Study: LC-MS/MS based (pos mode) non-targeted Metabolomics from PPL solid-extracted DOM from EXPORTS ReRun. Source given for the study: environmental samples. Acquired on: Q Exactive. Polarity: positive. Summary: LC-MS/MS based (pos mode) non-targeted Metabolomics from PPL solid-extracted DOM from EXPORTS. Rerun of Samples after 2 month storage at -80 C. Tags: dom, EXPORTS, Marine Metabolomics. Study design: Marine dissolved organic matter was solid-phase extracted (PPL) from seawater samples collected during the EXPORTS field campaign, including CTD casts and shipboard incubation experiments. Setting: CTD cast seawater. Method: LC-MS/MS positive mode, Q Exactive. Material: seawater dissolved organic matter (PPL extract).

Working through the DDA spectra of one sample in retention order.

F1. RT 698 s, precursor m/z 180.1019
strong (>30%): 73.029 [C3H5O2+] 108.081 [C7H10N+ (loss of C3H4O2)] 180.102 [precursor]
medium (5-30%): 134.096 [C9H12N+ (loss of CH2O2)]
weak (<5%): 50.927 60.895 137.878
ID: The ion is C10H14NO2+. Confidence 1.00.
Structure candidates for C10H13NO2 [M+H]+, most likely first: 3-hydroxy-N-(4-methylphenyl)propanamide, Cc1ccc(NC(=O)CCO)cc1 (0.07); 5-(3-hydroxypropionyl)-2,3-dihydro-1H-pyrrolizine, O=C(CCO)c1ccc2n1CCC2 (0.03); other (0.90)

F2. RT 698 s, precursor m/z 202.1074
strong (>30%): 73.029 [C3H5O2+] 130.086 [C6H12NO2+ (loss of C3H4O2)] 202.107 [precursor]
weak (<5%): 84.081 156.102
ID: The ion is C9H16NO4+. Likely class: Carboxylic acids and derivatives. Confidence 0.99.

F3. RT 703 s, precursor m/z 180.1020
strong (>30%): 73.029 [C3H5O2+] 108.081 [C7H10N+ (loss of C3H4O2)] 180.102 [precursor]
medium (5-30%): 127.917
weak (<5%): 64.918
ID: C10H14NO2+; most likely C10H13NO2 as [M+H]+. No structure assigned. Confidence 0.93.

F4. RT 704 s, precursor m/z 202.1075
strong (>30%): 73.029 [C3H5O2+] 130.086 [C6H12NO2+ (loss of C3H4O2)] 202.107 [precursor]
weak (<5%): 84.081 156.102
ID: The ion is C9H16NO4+. Likely class: Carboxylic acids and derivatives. Confidence 0.99.

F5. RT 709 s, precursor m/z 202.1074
strong (>30%): 73.029 [C3H5O2+] 130.086 [C6H12NO2+ (loss of C3H4O2)] 202.107 [precursor]
weak (<5%): 84.081 156.102
ID: The ion is C9H16NO4+. Likely class: Carboxylic acids and derivatives. Confidence 0.99.

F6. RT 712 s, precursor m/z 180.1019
strong (>30%): 73.029 [C3H5O2+] 108.081 [C7H10N+ (loss of C3H4O2)] 180.102 [precursor]
medium (5-30%): 134.096 [C9H12N+ (loss of CH2O2)]
ID: The ion is C10H14NO2+. Confidence 1.00.
Structure candidates for C10H13NO2 [M+H]+, most likely first: 3-hydroxy-N-(4-methylphenyl)propanamide, Cc1ccc(NC(=O)CCO)cc1 (0.07); 5-(3-hydroxypropionyl)-2,3-dihydro-1H-pyrrolizine, O=C(CCO)c1ccc2n1CCC2 (0.03); other (0.90)

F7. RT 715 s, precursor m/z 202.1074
strong (>30%): 73.029 [C3H5O2+] 130.086 [C6H12NO2+ (loss of C3H4O2)] 202.107 [precursor]
weak (<5%): 84.081 156.102
ID: The ion is C9H16NO4+. Likely class: Carboxylic acids and derivatives. Confidence 0.99.

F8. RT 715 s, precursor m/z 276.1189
strong (>30%): 73.029 [C3H5O2+] 276.119 [precursor]
medium (5-30%): 72.045 [C3H6NO+] 90.055 [C3H8NO2+] 116.046 [C3H6N3O2+] 204.098 [C7H14N3O4+ (loss of C3H4O2)] 265.006
weak (<5%): 84.047
ID: The ion is C10H18N3O6+. Confidence 0.96.

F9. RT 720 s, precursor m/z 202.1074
strong (>30%): 73.029 [C3H5O2+] 130.086 [C6H12NO2+ (loss of C3H4O2)] 202.107 [precursor]
weak (<5%): 84.081 156.102
ID: The ion is C9H16NO4+. Likely class: Carboxylic acids and derivatives. Confidence 0.99.

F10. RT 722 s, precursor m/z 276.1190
strong (>30%): 73.029 [C3H5O2+] 276.119 [precursor]
medium (5-30%): 72.045 [C3H6NO+] 90.055 [C3H8NO2+] 204.099 [C7H14N3O4+ (loss of C3H4O2)]
weak (<5%): 99.954 99.990
ID: The ion is C10H18N3O6+. Confidence 0.96.

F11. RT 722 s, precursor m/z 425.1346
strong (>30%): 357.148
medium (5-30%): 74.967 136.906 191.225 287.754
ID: Not annotated.

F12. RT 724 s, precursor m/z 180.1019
strong (>30%): 73.029 [C3H5O2+] 108.081 [C7H10N+ (loss of C3H4O2)] 180.102 [precursor]
weak (<5%): 51.905
ID: C10H14NO2+; most likely C10H13NO2 as [M+H]+. No structure assigned. Confidence 0.95.

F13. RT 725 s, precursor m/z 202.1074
strong (>30%): 73.029 [C3H5O2+] 130.086 [C6H12NO2+ (loss of C3H4O2)] 202.107 [precursor]
weak (<5%): 84.081 156.102
ID: The ion is C9H16NO4+. Likely class: Carboxylic acids and derivatives. Confidence 0.99.

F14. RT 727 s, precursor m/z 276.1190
strong (>30%): 73.029 [C3H5O2+] 217.172 276.119 [precursor]
medium (5-30%): 72.045 [C3H6NO+] 90.055 [C3H8NO2+] 187.070 204.097 230.113 [C9H16N3O4+ (loss of CH2O2)]
weak (<5%): 173.052 180.814
ID: The ion is C10H18N3O6+. Confidence 0.96.

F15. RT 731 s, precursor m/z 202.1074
strong (>30%): 73.029 [C3H5O2+] 130.086 [C6H12NO2+ (loss of C3H4O2)] 202.107 [precursor]
weak (<5%): 84.081 156.102
ID: The ion is C9H16NO4+. Likely class: Carboxylic acids and derivatives. Confidence 0.99.

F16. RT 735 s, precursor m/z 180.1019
strong (>30%): 73.029 [C3H5O2+] 108.081 [C7H10N+ (loss of C3H4O2)] 180.102 [precursor]
medium (5-30%): 56.024 95.021 136.855
ID: C10H14NO2+; most likely C10H13NO2 as [M+H]+. No structure assigned. Confidence 0.93.

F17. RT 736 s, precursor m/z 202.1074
strong (>30%): 73.029 [C3H5O2+] 130.086 [C6H12NO2+ (loss of C3H4O2)] 202.107 [precursor]
weak (<5%): 84.081 156.102
ID: The ion is C9H16NO4+. Likely class: Carboxylic acids and derivatives. Confidence 0.99.

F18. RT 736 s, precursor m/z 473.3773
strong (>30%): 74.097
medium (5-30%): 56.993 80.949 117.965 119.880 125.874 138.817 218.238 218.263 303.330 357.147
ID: No confident match or formula.

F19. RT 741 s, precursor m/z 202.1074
strong (>30%): 73.029 [C3H5O2+] 130.086 [C6H12NO2+ (loss of C3H4O2)] 202.107 [precursor]
weak (<5%): 84.081 156.102
ID: The ion is C9H16NO4+. Likely class: Carboxylic acids and derivatives. Confidence 0.99.

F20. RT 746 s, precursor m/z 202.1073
strong (>30%): 73.029 [C3H5O2+] 130.086 [C6H12NO2+ (loss of C3H4O2)] 202.107 [precursor]
weak (<5%): 84.081
ID: The ion is C9H16NO4+. Likely class: Carboxylic acids and derivatives. Confidence 0.99.

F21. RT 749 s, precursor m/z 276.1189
strong (>30%): 73.029 [C3H5O2+] 276.119 [precursor]
medium (5-30%): 72.045 [C3H6NO+] 90.055 [C3H8NO2+] 166.960 187.071 [C7H11N2O4+ (loss of C3H7NO2)] 204.097 239.097
ID: The ion is C10H18N3O6+. Confidence 0.96.

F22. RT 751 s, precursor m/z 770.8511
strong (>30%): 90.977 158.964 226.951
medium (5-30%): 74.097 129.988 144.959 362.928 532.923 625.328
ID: Unassigned.

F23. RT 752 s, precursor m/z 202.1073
strong (>30%): 73.029 [C3H5O2+] 130.086 [C6H12NO2+ (loss of C3H4O2)] 202.107 [precursor]
weak (<5%): 84.081 156.102
ID: The ion is C9H16NO4+. Likely class: Carboxylic acids and derivatives. Confidence 0.99.

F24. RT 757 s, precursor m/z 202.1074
strong (>30%): 73.029 [C3H5O2+] 130.086 [C6H12NO2+ (loss of C3H4O2)] 202.107 [precursor]
weak (<5%): 84.081 156.102
ID: The ion is C9H16NO4+. Likely class: Carboxylic acids and derivatives. Confidence 0.99.

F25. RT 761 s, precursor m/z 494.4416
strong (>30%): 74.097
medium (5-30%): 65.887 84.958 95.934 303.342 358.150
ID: No annotation.
